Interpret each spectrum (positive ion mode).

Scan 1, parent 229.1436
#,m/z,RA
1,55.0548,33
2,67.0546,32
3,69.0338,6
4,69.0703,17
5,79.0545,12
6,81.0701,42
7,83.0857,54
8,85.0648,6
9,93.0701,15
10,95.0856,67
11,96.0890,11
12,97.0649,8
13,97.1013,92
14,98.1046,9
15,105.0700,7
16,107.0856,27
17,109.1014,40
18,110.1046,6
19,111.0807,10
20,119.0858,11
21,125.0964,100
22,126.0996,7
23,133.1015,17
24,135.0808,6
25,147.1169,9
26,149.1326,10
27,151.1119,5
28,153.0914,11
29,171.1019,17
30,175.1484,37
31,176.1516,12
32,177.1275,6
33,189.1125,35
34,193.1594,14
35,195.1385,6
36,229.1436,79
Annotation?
Composition C12H21O4+; not identified further. Eluted at 4.0 min.
Fragment ions: 55.0548: C4H7+ loss of C8H14O4; 67.0546: C5H7+ loss of C7H14O4; 69.0338: C4H5O+ loss of C8H16O3; 69.0703: C5H9+ loss of C7H12O4; 79.0545: C6H7+ loss of C6H14O4; 81.0701: C6H9+ loss of C6H12O4; 83.0857: C6H11+ loss of C6H10O4; 85.0648: C5H9O+ loss of C7H12O3; 93.0701: C7H9+ loss of C5H12O4; 95.0856: C7H11+ loss of C5H10O4; 97.0649: C6H9O+ loss of C6H12O3; 97.1013: C7H13+ loss of C5H8O4; 105.0700: C8H9+ loss of C4H12O4; 107.0856: C8H11+ loss of C4H10O4; 109.1014: C8H13+ loss of C4H8O4; 111.0807: C7H11O+ loss of C5H10O3; 119.0858: C9H11+ loss of C3H10O4; 125.0964: C8H13O+ loss of C4H8O3; 133.1015: C10H13+ loss of C2H8O4; 135.0808: C9H11O+ loss of C3H10O3; 147.1169: C11H15+ loss of CH6O4; 149.1326: C11H17+ loss of CH4O4; 151.1119: C10H15O+ loss of C2H6O3; 153.0914: C9H13O2+ loss of C3H8O2; 171.1019: C9H15O3+ loss of C3H6O; 189.1125: C9H17O4+ loss of C3H4; 229.1436: C12H21O4+ precursor

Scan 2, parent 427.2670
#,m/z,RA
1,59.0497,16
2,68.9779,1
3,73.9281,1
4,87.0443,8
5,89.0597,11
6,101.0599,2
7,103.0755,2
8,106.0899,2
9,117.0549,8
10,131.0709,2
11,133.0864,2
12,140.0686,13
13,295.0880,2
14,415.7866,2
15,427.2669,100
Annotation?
Likely formula C21H40O7 ([M+Na]+, ion C21H40NaO7+). This ion alone may not settle the call. Eluted at 4.1 min.
Fragment ions: 59.0497: C3H7O+; 87.0443: C4H7O2+; 89.0597: C4H9O2+; 101.0599: C5H9O2+; 103.0755: C5H11O2+; 117.0549: C5H9O3+; 131.0709: C6H11O3+; 133.0864: C6H13O3+; 427.2669: C21H40NaO7+ precursor

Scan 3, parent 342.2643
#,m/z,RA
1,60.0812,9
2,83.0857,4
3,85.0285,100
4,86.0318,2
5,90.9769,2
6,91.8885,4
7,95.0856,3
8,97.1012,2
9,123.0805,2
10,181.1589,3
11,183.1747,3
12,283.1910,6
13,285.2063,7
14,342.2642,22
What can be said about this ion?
[M+H]+ of CAR 12:1, C19H35NO4 (rule-based lipid annotation). Eluted at 4.5 min.
Fragment ions: 60.0812: C3H10N+; 83.0857: C6H11+; 85.0285: C4H5O2+; 283.1910: C16H27O4+ loss of C3H9N; 285.2063: C16H29O4+ loss of C3H7N; 342.2642: C19H36NO4+ precursor

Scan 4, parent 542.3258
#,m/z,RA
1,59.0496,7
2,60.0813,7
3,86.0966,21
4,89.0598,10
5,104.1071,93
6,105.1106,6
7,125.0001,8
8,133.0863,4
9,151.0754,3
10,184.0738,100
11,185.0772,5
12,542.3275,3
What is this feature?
Fragments are those of a lysophosphatidylcholine. Mass fits LPC 20:5, C28H48NO7P, as [M+H]+. The chain is known only by its carbons and double bonds. Eluted at 4.8 min.
Fragment ions: 59.0496: C3H7O+; 60.0813: C3H10N+; 86.0966: C5H12N+; 104.1071: C5H14NO+; 125.0001: C2H6O4P+; 184.0738: C5H15NO4P+; 542.3275: C28H49NO7P+ precursor

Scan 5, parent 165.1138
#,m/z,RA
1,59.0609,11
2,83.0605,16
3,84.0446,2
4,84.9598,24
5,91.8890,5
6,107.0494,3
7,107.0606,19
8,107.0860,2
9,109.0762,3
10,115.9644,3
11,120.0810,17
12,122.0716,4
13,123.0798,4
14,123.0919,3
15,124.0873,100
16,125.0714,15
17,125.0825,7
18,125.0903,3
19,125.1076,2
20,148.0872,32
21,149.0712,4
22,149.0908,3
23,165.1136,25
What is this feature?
Composition C8H13N4+; not identified further. Eluted at 6.4 min.
Fragment ions: 59.0609: C2H7N2+ loss of C6H6N2; 83.0605: C4H7N2+ loss of C4H6N2; 107.0606: C6H7N2+ loss of C2H6N2; 122.0716: C6H8N3+ loss of C2H5N; 124.0873: C6H10N3+ loss of C2H3N; 125.0825: C5H9N4+ loss of C3H4; 148.0872: C8H10N3+ loss of NH3; 165.1136: C8H13N4+ precursor

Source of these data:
Organism or sample type: Homo sapiens
Acquired on: Q Exactive
Study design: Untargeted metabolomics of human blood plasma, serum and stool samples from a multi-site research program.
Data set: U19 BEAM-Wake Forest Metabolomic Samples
